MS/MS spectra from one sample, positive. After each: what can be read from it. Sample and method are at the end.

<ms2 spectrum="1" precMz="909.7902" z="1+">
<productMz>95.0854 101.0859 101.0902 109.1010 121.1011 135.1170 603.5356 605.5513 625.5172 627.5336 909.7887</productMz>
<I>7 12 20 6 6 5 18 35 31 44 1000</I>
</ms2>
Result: Ion C57H106NaO6+, likely [M+Na]+ of C57H106O6; structure open. Likely class: Glycerolipids. RT = 13.4 min CE 35.
Peaks:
- 95.0854 C7H11+
- 109.1010 C8H13+
- 603.5356 C39H71O4+
- 605.5513 C39H73O4+
- 625.5172 C39H70NaO4+
- 909.7887 C57H106NaO6+ precursor

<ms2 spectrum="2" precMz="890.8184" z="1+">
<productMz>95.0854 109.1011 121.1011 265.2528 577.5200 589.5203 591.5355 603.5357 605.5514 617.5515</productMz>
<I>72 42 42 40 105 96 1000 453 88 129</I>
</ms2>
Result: Lipid: TG 53:2 (C56H104O6, [M+NH4]+). Sum composition; the individual chains are not resolved. RT = 13.1 min CE 35.
Peaks:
- 95.0854 C7H11+
- 109.1011 C8H13+
- 265.2528 C18H33O+
- 577.5200 C37H69O4+
- 589.5203 C38H69O4+
- 591.5355 C38H71O4+
- 603.5357 C39H71O4+
- 605.5514 C39H73O4+
- 617.5515 C40H73O4+

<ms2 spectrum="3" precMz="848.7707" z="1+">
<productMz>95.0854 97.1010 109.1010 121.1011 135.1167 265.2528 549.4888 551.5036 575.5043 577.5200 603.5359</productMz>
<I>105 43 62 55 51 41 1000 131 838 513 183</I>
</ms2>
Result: Lipid: TG 50:2 (C53H98O6, [M+NH4]+). RT = 13.7 min CE 35.
Peaks:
- 95.0854 C7H11+
- 97.1010 C7H13+
- 109.1010 C8H13+
- 265.2528 C18H33O+
- 549.4888 C35H65O4+
- 551.5036 C35H67O4+
- 575.5043 C37H67O4+
- 577.5200 C37H69O4+
- 603.5359 C39H71O4+

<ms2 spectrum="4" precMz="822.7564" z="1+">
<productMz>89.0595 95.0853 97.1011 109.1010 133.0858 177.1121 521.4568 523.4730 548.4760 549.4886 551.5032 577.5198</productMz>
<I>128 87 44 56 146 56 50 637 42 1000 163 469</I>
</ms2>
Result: Lipid: TG 48:1 (C51H96O6, [M+NH4]+). RT = 13.2 min CE 35.
Peaks:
- 95.0853 C7H11+
- 97.1011 C7H13+
- 109.1010 C8H13+
- 521.4568 C33H61O4+
- 523.4730 C33H63O4+
- 549.4886 C35H65O4+
- 551.5032 C35H67O4+
- 577.5198 C37H69O4+

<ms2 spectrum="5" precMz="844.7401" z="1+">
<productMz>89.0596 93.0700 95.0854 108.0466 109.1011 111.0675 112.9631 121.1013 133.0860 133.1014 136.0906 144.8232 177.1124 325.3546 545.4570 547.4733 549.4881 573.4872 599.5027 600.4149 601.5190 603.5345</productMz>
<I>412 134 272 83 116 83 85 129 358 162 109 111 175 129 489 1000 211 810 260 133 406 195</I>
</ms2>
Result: Level 3: TG 50:4 | C53H94O6 | [M+NH4]+. Only the total of carbons and double bonds is known. RT = 13.9 min CE 35.
Peaks:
- 93.0700 C7H9+
- 95.0854 C7H11+
- 109.1011 C8H13+
- 545.4570 C35H61O4+
- 547.4733 C35H63O4+
- 549.4881 C35H65O4+
- 573.4872 C37H65O4+
- 599.5027 C39H67O4+
- 601.5190 C39H69O4+
- 603.5345 C39H71O4+

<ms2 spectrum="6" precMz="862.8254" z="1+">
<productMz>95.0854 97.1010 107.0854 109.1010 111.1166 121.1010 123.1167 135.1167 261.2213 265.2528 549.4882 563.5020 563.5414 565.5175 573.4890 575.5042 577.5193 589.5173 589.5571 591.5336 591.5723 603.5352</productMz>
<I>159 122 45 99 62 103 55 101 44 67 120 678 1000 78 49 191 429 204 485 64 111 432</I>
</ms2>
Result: Tentative composition C55H108NO5+. RT = 13.6 min CE 35.
Peaks:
- 95.0854 C7H11+
- 97.1010 C7H13+
- 107.0854 C8H11+
- 109.1010 C8H13+
- 111.1166 C8H15+
- 123.1167 C9H15+
- 261.2213 C18H29O+
- 265.2528 C18H33O+
- 549.4882 C35H65O4+
- 563.5020 C36H67O4+
- 563.5414 C37H71O3+
- 565.5175 C36H69O4+
- 577.5193 C37H69O4+
- 589.5571 C39H73O3+
- 591.5336 C38H71O4+
- 591.5723 C39H75O3+

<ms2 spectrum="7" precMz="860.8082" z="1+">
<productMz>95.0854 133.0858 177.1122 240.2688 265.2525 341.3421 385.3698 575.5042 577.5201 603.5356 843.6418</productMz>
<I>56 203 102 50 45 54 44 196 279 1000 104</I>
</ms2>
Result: Ion C55H106NO5+, likely [M+NH4]+ of C55H102O5; structure open. Likely class: Glycerolipids. RT = 13.5 min CE 35.
Peaks:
- 95.0854 C7H11+
- 240.2688 C16H34N+
- 265.2525 C18H33O+
- 341.3421 C22H45O2+
- 575.5042 C37H67O4+
- 577.5201 C37H69O4+
- 603.5356 C39H71O4+

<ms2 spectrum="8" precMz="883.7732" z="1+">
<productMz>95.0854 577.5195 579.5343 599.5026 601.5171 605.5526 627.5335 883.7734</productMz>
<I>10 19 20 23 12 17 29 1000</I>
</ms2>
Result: Ion C55H104NaO6+, likely [M+Na]+ of C55H104O6; structure open. Likely class: Glycerolipids. RT = 13.4 min CE 35.
Peaks:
- 95.0854 C7H11+
- 577.5195 C37H69O4+
- 599.5026 C37H68NaO4+
- 605.5526 C39H73O4+
- 627.5335 C39H72NaO4+
- 883.7734 C55H104NaO6+ precursor

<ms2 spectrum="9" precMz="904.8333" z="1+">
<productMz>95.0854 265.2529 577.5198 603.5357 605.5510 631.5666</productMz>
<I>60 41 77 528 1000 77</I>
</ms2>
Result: Lipid: TG 54:2 (C57H106O6, [M+NH4]+). Only the total of carbons and double bonds is known. RT = 13.3 min CE 35.
Peaks:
- 95.0854 C7H11+
- 265.2529 C18H33O+
- 577.5198 C37H69O4+
- 603.5357 C39H71O4+
- 605.5510 C39H73O4+
- 631.5666 C41H75O4+

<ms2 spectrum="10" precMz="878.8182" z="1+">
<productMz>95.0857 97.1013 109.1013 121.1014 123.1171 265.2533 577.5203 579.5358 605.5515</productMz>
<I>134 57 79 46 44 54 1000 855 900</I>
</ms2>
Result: Level 3: TG 52:1 | C55H104O6 | [M+NH4]+. RT = 13.4 min CE 35.
Peaks:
- 95.0857 C7H11+
- 97.1013 C7H13+
- 109.1013 C8H13+
- 123.1171 C9H15+
- 265.2533 C18H33O+
- 577.5203 C37H69O4+
- 579.5358 C37H71O4+
- 605.5515 C39H73O4+

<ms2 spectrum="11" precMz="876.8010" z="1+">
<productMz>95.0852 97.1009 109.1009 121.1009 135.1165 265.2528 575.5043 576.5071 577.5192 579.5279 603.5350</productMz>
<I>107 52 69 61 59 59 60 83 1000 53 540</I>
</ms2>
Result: triacylglycerol; TG 52:2; C55H102O6; [M+NH4]+. Sum composition; the individual chains are not resolved. RT = 14.1 min CE 35.
Peaks:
- 95.0852 C7H11+
- 97.1009 C7H13+
- 109.1009 C8H13+
- 265.2528 C18H33O+
- 575.5043 C37H67O4+
- 577.5192 C37H69O4+
- 603.5350 C39H71O4+

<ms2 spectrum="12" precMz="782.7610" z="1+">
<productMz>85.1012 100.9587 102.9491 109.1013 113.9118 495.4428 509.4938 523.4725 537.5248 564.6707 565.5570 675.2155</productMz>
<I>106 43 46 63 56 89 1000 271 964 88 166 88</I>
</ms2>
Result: Ion C49H100NO5+, likely [M+NH4]+ of C49H96O5; structure open. Likely class: Glycerolipids. RT = 13.2 min CE 35.
Peaks:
- 85.1012 C6H13+
- 109.1013 C8H13+
- 509.4938 C33H65O3+
- 537.5248 C35H69O3+
- 565.5570 C37H73O3+

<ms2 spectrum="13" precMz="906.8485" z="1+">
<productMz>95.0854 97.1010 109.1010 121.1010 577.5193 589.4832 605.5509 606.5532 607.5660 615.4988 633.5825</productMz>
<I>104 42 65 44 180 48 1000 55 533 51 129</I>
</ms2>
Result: Level 3: TG 54:1 | C57H108O6 | [M+NH4]+. Sum composition; the individual chains are not resolved. RT = 13.8 min CE 35.
Peaks:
- 95.0854 C7H11+
- 97.1010 C7H13+
- 109.1010 C8H13+
- 577.5193 C37H69O4+
- 605.5509 C39H73O4+
- 607.5660 C39H75O4+
- 633.5825 C41H77O4+

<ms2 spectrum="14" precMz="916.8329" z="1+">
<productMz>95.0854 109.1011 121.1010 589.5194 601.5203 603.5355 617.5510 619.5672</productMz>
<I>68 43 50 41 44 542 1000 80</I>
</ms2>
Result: triacylglycerol; TG 55:3; C58H106O6; [M+NH4]+. Only the total of carbons and double bonds is known. RT = 13.1 min CE 35.
Peaks:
- 95.0854 C7H11+
- 109.1011 C8H13+
- 589.5194 C38H69O4+
- 601.5203 C39H69O4+
- 603.5355 C39H71O4+
- 617.5510 C40H73O4+
- 619.5672 C40H75O4+

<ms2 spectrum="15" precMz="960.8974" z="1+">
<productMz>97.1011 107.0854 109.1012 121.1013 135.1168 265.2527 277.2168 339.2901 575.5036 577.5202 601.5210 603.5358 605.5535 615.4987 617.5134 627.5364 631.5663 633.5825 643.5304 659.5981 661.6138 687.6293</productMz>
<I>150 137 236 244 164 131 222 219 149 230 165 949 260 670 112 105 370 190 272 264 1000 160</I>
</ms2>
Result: Lipid: TG 58:2 (C61H114O6, [M+NH4]+). Sum composition; the individual chains are not resolved. RT = 14.2 min CE 35.
Peaks:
- 97.1011 C7H13+
- 107.0854 C8H11+
- 109.1012 C8H13+
- 265.2527 C18H33O+
- 277.2168 C18H29O2+
- 339.2901 C21H39O3+
- 575.5036 C37H67O4+
- 577.5202 C37H69O4+
- 603.5358 C39H71O4+
- 631.5663 C41H75O4+
- 633.5825 C41H77O4+
- 659.5981 C43H79O4+
- 661.6138 C43H81O4+
- 687.6293 C45H83O4+

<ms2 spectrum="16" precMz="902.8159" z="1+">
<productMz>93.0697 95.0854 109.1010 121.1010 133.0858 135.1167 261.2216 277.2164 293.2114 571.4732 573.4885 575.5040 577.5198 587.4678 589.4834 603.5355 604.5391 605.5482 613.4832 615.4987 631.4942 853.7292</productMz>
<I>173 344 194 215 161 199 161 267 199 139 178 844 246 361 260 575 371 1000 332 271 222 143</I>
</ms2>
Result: triacylglycerol; TG 54:3; C57H104O6; [M+NH4]+. Sum composition; the individual chains are not resolved. RT = 13.6 min CE 35.
Peaks:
- 93.0697 C7H9+
- 95.0854 C7H11+
- 109.1010 C8H13+
- 261.2216 C18H29O+
- 277.2164 C18H29O2+
- 293.2114 C18H29O3+
- 573.4885 C37H65O4+
- 575.5040 C37H67O4+
- 577.5198 C37H69O4+
- 589.4834 C37H65O5+
- 603.5355 C39H71O4+
- 605.5482 C39H73O4+

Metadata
Source: Homo sapiens
Instrument: Obitrap ID-X Tribrid
Study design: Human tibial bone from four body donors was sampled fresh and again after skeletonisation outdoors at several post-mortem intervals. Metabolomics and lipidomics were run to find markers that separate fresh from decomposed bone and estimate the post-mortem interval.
Clinical group: deceased body donor
Decomposition stage: Fresh
Method: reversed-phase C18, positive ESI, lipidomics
Material: tibial bone
Time: 2-10 days (fresh, pre-placement)
Project: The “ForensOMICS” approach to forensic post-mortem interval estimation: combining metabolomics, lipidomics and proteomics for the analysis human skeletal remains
